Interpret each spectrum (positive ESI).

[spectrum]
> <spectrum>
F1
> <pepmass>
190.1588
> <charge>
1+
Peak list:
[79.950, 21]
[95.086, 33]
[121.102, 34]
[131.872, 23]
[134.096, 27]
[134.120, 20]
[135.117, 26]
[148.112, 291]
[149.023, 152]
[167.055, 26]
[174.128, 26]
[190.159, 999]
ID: Composition C13H20N+; not identified further. It comes off at 7.5 min.
Ranked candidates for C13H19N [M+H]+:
3,3-dimethyl-6-propan-2-yl-1,2-dihydroindole, CC(C)c1ccc2c(c1)NCC2(C)C, p=0.04
2-methyl-8-propan-2-yl-1,2,3,4-tetrahydroquinoline, CC1CCc2cccc(C(C)C)c2N1, p=0.04
3,3-dimethyl-7-propan-2-yl-1,2-dihydroindole, CC(C)c1cccc2c1NCC2(C)C, p=0.04
something else, p=0.88

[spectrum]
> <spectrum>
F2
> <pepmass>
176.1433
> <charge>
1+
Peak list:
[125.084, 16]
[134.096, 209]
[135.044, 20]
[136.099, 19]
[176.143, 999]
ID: Composition C12H18N+; not identified further. It comes off at 7.4 min.

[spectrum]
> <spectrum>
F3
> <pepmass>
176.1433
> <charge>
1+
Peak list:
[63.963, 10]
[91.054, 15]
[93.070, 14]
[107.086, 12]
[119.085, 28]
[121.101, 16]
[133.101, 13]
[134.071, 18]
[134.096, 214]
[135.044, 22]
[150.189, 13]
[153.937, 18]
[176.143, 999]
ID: Composition C12H18N+; not identified further. It comes off at 7.9 min.

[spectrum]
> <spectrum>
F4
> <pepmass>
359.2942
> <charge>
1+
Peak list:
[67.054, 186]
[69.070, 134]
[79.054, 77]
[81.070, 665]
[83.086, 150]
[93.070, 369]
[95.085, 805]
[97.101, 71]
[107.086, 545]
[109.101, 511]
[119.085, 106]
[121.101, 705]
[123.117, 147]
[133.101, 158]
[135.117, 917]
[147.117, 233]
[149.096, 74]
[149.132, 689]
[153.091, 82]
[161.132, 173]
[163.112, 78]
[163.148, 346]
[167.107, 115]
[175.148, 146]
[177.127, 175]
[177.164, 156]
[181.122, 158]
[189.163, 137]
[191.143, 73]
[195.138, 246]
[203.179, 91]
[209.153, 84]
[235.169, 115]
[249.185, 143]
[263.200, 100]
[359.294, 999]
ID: Lithocholic acid, C24H40O3, [M+H-H2O]+, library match (level 2). SMILES CC(CCC(=O)O)C1CCC2C3CCC4CC(O)CCC4(C)C3CCC12C. It comes off at 6.8 min.

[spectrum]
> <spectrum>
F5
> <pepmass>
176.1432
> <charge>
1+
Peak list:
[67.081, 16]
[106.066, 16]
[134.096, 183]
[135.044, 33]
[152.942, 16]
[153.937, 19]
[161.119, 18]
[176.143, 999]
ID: Composition C12H18N+; not identified further. It comes off at 7.6 min.

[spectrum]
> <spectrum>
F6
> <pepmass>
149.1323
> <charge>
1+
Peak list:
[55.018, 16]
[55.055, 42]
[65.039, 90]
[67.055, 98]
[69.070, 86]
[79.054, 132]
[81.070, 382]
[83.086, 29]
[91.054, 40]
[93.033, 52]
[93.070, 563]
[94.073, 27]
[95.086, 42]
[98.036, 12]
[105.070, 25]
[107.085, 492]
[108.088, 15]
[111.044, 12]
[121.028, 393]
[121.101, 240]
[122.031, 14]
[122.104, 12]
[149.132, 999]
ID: Composition C11H17+; not identified further. It comes off at 6.7 min.

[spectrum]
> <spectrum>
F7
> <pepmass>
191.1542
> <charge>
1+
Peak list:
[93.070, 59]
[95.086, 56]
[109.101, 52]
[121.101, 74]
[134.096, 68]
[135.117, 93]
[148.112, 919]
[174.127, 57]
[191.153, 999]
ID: C12H19N2+; most likely C12H18N2 as [M+H]+. No structure assigned. It comes off at 7.1 min.
Ranked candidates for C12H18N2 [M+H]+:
1-(2,3-dimethylphenyl)piperazine, Cc1cccc(N2CCNCC2)c1C, p=0.07
1-(3,4-dimethylphenyl)piperazine, Cc1ccc(N2CCNCC2)cc1C, p=0.04
1-(3,5-dimethylphenyl)piperazine, Cc1cc(C)cc(N2CCNCC2)c1, p=0.04
something else, p=0.85

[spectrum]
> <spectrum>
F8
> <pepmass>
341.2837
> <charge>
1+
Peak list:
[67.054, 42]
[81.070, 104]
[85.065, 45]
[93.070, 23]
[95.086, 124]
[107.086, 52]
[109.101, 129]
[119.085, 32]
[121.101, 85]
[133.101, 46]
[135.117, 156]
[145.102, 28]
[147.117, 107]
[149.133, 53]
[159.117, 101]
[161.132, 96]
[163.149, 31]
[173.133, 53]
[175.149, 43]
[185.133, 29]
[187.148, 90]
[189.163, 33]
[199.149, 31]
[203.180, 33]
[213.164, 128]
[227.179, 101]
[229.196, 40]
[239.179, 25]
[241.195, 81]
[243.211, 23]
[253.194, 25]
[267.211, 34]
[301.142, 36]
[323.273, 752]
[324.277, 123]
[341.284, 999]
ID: Composition C24H37O+; not identified further. It comes off at 6.8 min.
Ranked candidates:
CC(CCC=O)C1CCC2C3CCC4CC(O)CCC4(C)C3=CCC12C as [M+H-H2O]+, p=0.04
CC(=O)CCCC1CCC2C3CC=C4CC(O)CCC4(C)C3CCC12C as [M+H-H2O]+, p=0.03
Lithocholic acid, CC(CCC(=O)O)C1CCC2C3CCC4CC(O)CCC4(C)C3CCC12C as [M+H-2H2O]+, p=0.03
something else, p=0.90

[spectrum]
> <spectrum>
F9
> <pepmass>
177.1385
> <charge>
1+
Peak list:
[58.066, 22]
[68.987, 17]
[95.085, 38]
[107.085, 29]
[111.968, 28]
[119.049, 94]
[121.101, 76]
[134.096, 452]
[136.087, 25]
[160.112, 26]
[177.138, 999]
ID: C11H17N2+; most likely C11H16N2 as [M+H]+. No structure assigned. It comes off at 7.3 min.
Ranked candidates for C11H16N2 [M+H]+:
1-(3-Methylphenyl)piperazine, Cc1cccc(N2CCNCC2)c1, p=0.20
1-(4-methylphenyl)piperazine, Cc1ccc(N2CCNCC2)cc1, p=0.05
Ortho-Methylphenylpiperazine, Cc1ccccc1N1CCNCC1, p=0.03
1-methyl-3-phenylpiperazine, CN1CCNC(c2ccccc2)C1, p=0.03
something else, p=0.69

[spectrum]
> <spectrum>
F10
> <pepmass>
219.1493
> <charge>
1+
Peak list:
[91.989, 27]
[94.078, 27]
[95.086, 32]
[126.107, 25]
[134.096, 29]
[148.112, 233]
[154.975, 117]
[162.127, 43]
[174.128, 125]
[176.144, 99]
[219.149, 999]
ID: C13H19N2O+; most likely C13H18N2O as [M+H]+. No structure assigned. It comes off at 7.7 min.

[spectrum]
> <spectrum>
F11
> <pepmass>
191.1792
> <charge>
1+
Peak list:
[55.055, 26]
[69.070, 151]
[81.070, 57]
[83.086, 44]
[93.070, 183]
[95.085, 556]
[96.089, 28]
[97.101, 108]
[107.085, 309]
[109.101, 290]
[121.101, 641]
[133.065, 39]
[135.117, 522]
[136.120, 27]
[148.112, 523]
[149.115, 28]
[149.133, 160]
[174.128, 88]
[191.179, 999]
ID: Composition C14H23+; not identified further. It comes off at 7.5 min.

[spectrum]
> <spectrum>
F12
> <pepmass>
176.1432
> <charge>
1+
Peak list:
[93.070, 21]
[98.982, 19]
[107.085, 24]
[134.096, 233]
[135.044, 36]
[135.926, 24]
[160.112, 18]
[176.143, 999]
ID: Composition C12H18N+; not identified further. It comes off at 7.1 min.

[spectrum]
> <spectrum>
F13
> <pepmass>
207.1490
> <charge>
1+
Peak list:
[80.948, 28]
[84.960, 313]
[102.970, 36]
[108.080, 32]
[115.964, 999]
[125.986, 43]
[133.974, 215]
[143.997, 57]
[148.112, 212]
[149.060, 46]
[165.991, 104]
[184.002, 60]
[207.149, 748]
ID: Unknown. It comes off at 7.7 min.

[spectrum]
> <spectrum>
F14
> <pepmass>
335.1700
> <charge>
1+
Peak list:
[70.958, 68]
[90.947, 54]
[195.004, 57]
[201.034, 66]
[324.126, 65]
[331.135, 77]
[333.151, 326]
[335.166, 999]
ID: Unknown. It comes off at 7.9 min.

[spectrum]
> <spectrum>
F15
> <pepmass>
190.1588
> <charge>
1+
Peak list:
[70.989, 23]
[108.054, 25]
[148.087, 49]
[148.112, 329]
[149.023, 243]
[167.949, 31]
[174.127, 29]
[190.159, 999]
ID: Composition C13H20N+; not identified further. It comes off at 7.3 min.
Ranked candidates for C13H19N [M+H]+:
3,3-dimethyl-6-propan-2-yl-1,2-dihydroindole, CC(C)c1ccc2c(c1)NCC2(C)C, p=0.04
2-methyl-8-propan-2-yl-1,2,3,4-tetrahydroquinoline, CC1CCc2cccc(C(C)C)c2N1, p=0.04
3,3-dimethyl-7-propan-2-yl-1,2-dihydroindole, CC(C)c1cccc2c1NCC2(C)C, p=0.04
something else, p=0.88

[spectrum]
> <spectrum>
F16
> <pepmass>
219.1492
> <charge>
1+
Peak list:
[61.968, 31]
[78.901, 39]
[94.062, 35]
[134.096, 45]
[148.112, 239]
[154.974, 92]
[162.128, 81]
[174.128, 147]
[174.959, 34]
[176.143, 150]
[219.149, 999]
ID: C13H19N2O+; most likely C13H18N2O as [M+H]+. No structure assigned. It comes off at 7.6 min.

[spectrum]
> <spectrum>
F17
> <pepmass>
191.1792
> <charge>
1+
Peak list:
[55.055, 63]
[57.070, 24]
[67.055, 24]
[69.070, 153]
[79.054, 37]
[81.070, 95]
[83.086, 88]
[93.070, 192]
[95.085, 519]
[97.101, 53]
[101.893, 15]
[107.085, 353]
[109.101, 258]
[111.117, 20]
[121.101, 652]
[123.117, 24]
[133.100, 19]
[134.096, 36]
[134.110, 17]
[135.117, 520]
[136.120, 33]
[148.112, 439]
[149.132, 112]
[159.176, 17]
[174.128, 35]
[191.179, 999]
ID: Composition C14H23+; not identified further. It comes off at 7.6 min.

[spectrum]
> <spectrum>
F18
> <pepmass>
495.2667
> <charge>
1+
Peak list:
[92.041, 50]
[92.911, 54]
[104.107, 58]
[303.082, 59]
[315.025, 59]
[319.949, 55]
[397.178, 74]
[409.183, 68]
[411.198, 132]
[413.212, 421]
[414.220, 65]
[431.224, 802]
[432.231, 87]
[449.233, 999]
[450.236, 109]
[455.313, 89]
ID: Unassigned. It comes off at 6.7 min.

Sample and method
Species: Rattus norvegicus
Mass spectrometer: Q Exactive
Study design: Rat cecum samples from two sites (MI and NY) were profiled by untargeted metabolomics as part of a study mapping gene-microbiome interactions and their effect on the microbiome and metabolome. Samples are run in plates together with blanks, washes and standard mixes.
Extract: 50% MeOH
Method: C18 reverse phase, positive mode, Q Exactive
Material: cecum
Setting: site MI
Dataset: CMI - SEED - Cecum Metabolomics
MassIVE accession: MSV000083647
